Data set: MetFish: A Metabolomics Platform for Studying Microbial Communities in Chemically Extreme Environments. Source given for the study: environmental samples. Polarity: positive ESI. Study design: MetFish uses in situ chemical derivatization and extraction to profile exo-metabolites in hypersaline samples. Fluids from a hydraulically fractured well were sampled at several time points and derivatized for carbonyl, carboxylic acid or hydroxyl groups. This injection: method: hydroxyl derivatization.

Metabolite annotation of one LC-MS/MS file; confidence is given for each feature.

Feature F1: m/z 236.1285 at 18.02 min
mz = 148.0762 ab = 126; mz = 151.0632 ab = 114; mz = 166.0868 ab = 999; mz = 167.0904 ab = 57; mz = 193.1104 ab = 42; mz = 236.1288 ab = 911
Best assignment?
Likely formula C13H17NO3 ([M+H]+, ion C13H18NO3+).
Structure candidates for C13H17NO3 [M+H]+, most likely first: CN(C)c1ccc(C(=O)OCC=CCO)cc1 (in silico) 0.09; CC(=O)C(C)OC(=O)c1ccc(N(C)C)cc1 (in silico) 0.03; none of these 0.88

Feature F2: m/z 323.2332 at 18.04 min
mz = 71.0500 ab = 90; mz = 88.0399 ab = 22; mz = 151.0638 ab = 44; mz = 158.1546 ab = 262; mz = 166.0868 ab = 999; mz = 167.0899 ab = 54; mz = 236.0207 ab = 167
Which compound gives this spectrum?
Ion C18H31N2O3+; neutral C18H30N2O3, RDBE 5; structure open.

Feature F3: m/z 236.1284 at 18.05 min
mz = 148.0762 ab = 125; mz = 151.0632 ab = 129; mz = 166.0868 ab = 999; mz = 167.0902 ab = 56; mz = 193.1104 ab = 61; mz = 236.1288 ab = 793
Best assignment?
Likely formula C13H17NO3 ([M+H]+, ion C13H18NO3+).
Structure candidates for C13H17NO3 [M+H]+, most likely first: CN(C)c1ccc(C(=O)OCC=CCO)cc1 (in silico) 0.09; CC(=O)C(C)OC(=O)c1ccc(N(C)C)cc1 (in silico) 0.03; none of these 0.88

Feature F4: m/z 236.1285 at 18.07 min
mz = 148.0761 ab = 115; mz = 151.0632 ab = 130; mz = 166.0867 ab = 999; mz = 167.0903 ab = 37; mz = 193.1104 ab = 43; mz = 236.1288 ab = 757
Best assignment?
Likely formula C13H17NO3 ([M+H]+, ion C13H18NO3+).
Structure candidates for C13H17NO3 [M+H]+, most likely first: CN(C)c1ccc(C(=O)OCC=CCO)cc1 (in silico) 0.09; CC(=O)C(C)OC(=O)c1ccc(N(C)C)cc1 (in silico) 0.03; none of these 0.88

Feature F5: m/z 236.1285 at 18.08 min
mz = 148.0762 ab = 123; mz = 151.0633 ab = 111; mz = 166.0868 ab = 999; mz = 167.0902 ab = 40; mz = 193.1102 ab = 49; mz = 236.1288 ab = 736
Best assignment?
Likely formula C13H17NO3 ([M+H]+, ion C13H18NO3+).
Structure candidates for C13H17NO3 [M+H]+, most likely first: CN(C)c1ccc(C(=O)OCC=CCO)cc1 (in silico) 0.09; CC(=O)C(C)OC(=O)c1ccc(N(C)C)cc1 (in silico) 0.03; none of these 0.88

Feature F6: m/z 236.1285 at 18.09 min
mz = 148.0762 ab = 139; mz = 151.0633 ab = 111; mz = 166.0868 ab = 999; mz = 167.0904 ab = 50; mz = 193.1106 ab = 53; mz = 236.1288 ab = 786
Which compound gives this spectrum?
Likely formula C13H17NO3 ([M+H]+, ion C13H18NO3+).
Structure candidates for C13H17NO3 [M+H]+, most likely first: CN(C)c1ccc(C(=O)OCC=CCO)cc1 (in silico) 0.09; CC(=O)C(C)OC(=O)c1ccc(N(C)C)cc1 (in silico) 0.03; none of these 0.88

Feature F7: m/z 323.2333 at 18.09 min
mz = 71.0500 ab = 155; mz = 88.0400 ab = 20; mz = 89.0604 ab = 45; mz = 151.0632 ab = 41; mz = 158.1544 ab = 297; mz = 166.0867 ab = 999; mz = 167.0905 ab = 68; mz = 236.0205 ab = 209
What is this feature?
Best formula C18H30N2O3 as [M+H]+; not identified further.

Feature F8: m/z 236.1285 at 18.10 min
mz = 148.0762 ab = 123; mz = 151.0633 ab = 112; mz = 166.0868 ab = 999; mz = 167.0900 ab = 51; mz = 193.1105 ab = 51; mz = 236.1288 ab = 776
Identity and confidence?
Likely formula C13H17NO3 ([M+H]+, ion C13H18NO3+).
Structure candidates for C13H17NO3 [M+H]+, most likely first: CN(C)c1ccc(C(=O)OCC=CCO)cc1 (in silico) 0.09; CC(=O)C(C)OC(=O)c1ccc(N(C)C)cc1 (in silico) 0.03; none of these 0.88

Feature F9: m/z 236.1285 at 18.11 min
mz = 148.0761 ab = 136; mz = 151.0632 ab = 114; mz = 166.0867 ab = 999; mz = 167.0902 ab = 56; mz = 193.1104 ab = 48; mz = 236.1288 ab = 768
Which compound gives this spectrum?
Likely formula C13H17NO3 ([M+H]+, ion C13H18NO3+).
Structure candidates for C13H17NO3 [M+H]+, most likely first: CN(C)c1ccc(C(=O)OCC=CCO)cc1 (in silico) 0.09; CC(=O)C(C)OC(=O)c1ccc(N(C)C)cc1 (in silico) 0.03; none of these 0.88

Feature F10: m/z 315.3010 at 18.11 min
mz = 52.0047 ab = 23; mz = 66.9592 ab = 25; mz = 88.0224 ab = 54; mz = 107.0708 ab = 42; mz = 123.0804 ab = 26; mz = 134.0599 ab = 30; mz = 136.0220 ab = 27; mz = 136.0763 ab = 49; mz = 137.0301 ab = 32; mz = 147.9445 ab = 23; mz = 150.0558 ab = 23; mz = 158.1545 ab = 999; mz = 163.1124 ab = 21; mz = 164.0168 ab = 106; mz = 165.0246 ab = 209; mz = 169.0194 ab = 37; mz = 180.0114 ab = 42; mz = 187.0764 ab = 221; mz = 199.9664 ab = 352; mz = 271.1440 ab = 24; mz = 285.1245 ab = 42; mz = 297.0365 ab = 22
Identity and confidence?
Ion formula C18H39N2O2+; adduct and structure open.

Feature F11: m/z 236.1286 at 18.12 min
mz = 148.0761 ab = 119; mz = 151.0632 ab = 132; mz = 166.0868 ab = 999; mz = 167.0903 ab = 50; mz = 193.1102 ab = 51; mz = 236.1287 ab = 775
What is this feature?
Likely formula C13H17NO3 ([M+H]+, ion C13H18NO3+).
Structure candidates for C13H17NO3 [M+H]+, most likely first: CN(C)c1ccc(C(=O)OCC=CCO)cc1 (in silico) 0.09; CC(=O)C(C)OC(=O)c1ccc(N(C)C)cc1 (in silico) 0.03; none of these 0.88

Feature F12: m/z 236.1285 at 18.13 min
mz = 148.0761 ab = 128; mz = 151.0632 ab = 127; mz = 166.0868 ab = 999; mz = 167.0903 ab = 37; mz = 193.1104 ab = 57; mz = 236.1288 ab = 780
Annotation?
Likely formula C13H17NO3 ([M+H]+, ion C13H18NO3+).
Structure candidates for C13H17NO3 [M+H]+, most likely first: CN(C)c1ccc(C(=O)OCC=CCO)cc1 (in silico) 0.09; CC(=O)C(C)OC(=O)c1ccc(N(C)C)cc1 (in silico) 0.03; none of these 0.88

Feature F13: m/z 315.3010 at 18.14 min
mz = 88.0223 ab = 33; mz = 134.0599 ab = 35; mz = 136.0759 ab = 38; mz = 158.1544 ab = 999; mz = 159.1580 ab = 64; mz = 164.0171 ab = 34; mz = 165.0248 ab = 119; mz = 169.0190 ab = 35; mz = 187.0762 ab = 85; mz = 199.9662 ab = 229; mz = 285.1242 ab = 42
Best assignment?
Ion formula C18H39N2O2+; adduct and structure open.

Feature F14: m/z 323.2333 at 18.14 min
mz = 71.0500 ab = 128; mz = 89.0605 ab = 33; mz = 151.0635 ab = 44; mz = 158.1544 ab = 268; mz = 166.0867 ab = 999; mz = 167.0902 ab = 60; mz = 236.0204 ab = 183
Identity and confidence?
Formula C18H30N2O3 ([M+H]+), rings plus double bonds: 5. No structure assigned.

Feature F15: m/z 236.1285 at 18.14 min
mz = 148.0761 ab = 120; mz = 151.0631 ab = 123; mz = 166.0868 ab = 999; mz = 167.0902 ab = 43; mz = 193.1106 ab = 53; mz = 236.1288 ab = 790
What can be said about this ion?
Likely formula C13H17NO3 ([M+H]+, ion C13H18NO3+).
Structure candidates for C13H17NO3 [M+H]+, most likely first: CN(C)c1ccc(C(=O)OCC=CCO)cc1 (in silico) 0.09; CC(=O)C(C)OC(=O)c1ccc(N(C)C)cc1 (in silico) 0.03; none of these 0.88

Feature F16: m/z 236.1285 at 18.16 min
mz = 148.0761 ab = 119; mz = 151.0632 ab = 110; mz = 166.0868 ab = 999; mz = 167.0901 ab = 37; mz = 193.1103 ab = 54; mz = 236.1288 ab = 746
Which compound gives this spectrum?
Likely formula C13H17NO3 ([M+H]+, ion C13H18NO3+).
Structure candidates for C13H17NO3 [M+H]+, most likely first: CN(C)c1ccc(C(=O)OCC=CCO)cc1 (in silico) 0.09; CC(=O)C(C)OC(=O)c1ccc(N(C)C)cc1 (in silico) 0.03; none of these 0.88

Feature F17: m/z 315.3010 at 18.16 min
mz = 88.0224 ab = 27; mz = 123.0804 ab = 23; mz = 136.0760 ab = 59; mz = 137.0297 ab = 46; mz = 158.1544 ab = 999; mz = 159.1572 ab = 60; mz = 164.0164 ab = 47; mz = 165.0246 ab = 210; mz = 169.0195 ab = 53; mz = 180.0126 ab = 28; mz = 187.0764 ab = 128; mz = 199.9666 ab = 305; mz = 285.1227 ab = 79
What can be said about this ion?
Ion formula C18H39N2O2+; adduct and structure open.

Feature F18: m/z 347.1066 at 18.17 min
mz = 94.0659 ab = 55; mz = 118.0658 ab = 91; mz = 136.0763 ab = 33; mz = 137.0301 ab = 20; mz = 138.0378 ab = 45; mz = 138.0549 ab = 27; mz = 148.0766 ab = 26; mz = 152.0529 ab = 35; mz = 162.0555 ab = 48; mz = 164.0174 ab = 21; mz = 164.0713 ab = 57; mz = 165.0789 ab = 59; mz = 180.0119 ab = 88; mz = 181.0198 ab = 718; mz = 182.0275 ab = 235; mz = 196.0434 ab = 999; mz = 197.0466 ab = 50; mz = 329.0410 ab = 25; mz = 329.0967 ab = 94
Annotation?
Likely formula C17H18N2O4S ([M+H]+, ion C17H19N2O4S+).
